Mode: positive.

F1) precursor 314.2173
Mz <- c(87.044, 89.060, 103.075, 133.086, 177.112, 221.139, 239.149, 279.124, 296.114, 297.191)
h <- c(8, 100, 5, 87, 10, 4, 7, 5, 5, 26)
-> Likely formula C13H28O7 ([M+NH4]+, ion C13H32NO7+). Retention 3.6 min.
Annotated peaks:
87.044 C4H7O2+
89.060 C4H9O2+
103.075 C5H11O2+
133.086 C6H13O3+
221.139 C10H21O5+ loss of C3H11NO2
239.149 C10H23O6+ loss of C3H9NO
297.191 C13H29O7+ loss of NH3

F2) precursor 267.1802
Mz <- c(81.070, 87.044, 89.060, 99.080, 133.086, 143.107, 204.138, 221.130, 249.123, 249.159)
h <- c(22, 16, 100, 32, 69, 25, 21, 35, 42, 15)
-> Likely formula C12H26O6 ([M+H]+, ion C12H27O6+). Retention 3.8 min.
Annotated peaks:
81.070 C6H9+
87.044 C4H7O2+
89.060 C4H9O2+
99.080 C6H11O+
133.086 C6H13O3+
143.107 C8H15O2+

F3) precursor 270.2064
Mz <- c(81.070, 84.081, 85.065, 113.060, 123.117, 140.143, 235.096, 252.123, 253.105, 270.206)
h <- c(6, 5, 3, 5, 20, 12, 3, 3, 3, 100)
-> Likely formula C15H27NO3 ([M+H]+, ion C15H28NO3+). Retention 3.7 min.
Annotated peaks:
81.070 C6H9+
84.081 C5H10N+
85.065 C5H9O+
113.060 C6H9O2+
123.117 C9H15+
140.143 C9H18N+
270.206 C15H28NO3+ precursor
Ranked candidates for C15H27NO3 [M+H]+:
CC(=O)CCCC(=O)OC1CC(C)(C)NC(C)(C)C1 (in silico), p=0.16
other, p=0.84

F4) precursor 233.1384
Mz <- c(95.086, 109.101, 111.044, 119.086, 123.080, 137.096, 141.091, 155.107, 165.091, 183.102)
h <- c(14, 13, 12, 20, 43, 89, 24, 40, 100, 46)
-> Likely formula C11H20O5 ([M+H]+, ion C11H21O5+). Retention 3.8 min.
Annotated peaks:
95.086 C7H11+
109.101 C8H13+
111.044 C6H7O2+
119.086 C9H11+
123.080 C8H11O+
137.096 C9H13O+ loss of C2H8O4
141.091 C8H13O2+ loss of C3H8O3
155.107 C9H15O2+ loss of C2H6O3
165.091 C10H13O2+ loss of CH8O3
183.102 C10H15O3+ loss of CH6O2

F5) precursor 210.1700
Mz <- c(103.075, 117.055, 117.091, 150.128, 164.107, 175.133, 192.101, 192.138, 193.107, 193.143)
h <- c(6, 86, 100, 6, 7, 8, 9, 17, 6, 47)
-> Likely formula C9H20O4 ([M+NH4]+, ion C9H24NO4+). Retention 3.7 min.
Annotated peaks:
103.075 C5H11O2+
117.091 C6H13O2+ loss of C3H11NO2
175.133 C9H19O3+ loss of H2O + NH3
193.143 C9H21O4+ loss of NH3

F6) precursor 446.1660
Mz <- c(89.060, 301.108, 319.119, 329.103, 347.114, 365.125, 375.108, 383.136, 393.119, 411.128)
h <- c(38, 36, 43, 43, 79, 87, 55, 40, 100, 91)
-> Likely formula C19H24O11 ([M+NH4]+, ion C19H28NO11+). Retention 3.6 min.
Annotated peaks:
89.060 C4H9O2+
301.108 C17H17O5+
319.119 C17H19O6+
329.103 C18H17O6+
375.108 C19H19O8+ loss of H9NO3
393.119 C19H21O9+ loss of 2 H2O + NH3
411.128 C19H23O10+ loss of H2O + NH3

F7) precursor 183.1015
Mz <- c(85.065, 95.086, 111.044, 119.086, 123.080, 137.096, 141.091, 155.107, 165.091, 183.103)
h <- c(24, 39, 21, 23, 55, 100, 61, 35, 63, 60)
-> The ion is C10H15O3+. May be an in-source fragment of F4. Retention 3.8 min.
Annotated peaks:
85.065 C5H9O+ loss of C5H6O2
95.086 C7H11+ loss of C3H4O3
111.044 C6H7O2+ loss of C4H8O
119.086 C9H11+ loss of CH2O2 + H2O
123.080 C8H11O+ loss of C2H4O2
137.096 C9H13O+ loss of CH2O2
141.091 C8H13O2+ loss of C2H2O
155.107 C9H15O2+ loss of CO
165.091 C10H13O2+ loss of H2O
183.103 C10H15O3+ precursor

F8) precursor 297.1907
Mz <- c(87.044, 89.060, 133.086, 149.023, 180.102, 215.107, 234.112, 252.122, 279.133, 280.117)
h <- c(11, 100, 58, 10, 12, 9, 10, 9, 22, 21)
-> Likely formula C13H28O7 ([M+H]+, ion C13H29O7+). Retention 3.6 min.
Annotated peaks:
87.044 C4H7O2+
89.060 C4H9O2+
133.086 C6H13O3+
Ranked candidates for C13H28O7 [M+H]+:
hexaethylene glycol monomethyl ether, COCCOCCOCCOCCOCCOCCO, p=0.14
other, p=0.86

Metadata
Source given for the study: environmental samples
MS platform: Q Exactive
Study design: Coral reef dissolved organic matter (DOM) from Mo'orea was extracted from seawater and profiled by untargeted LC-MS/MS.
Method: Q Exactive LC-MS/MS, PPL extract
Setting: coral reef, Mo'orea
Material: seawater DOM (PPL extract)
Title: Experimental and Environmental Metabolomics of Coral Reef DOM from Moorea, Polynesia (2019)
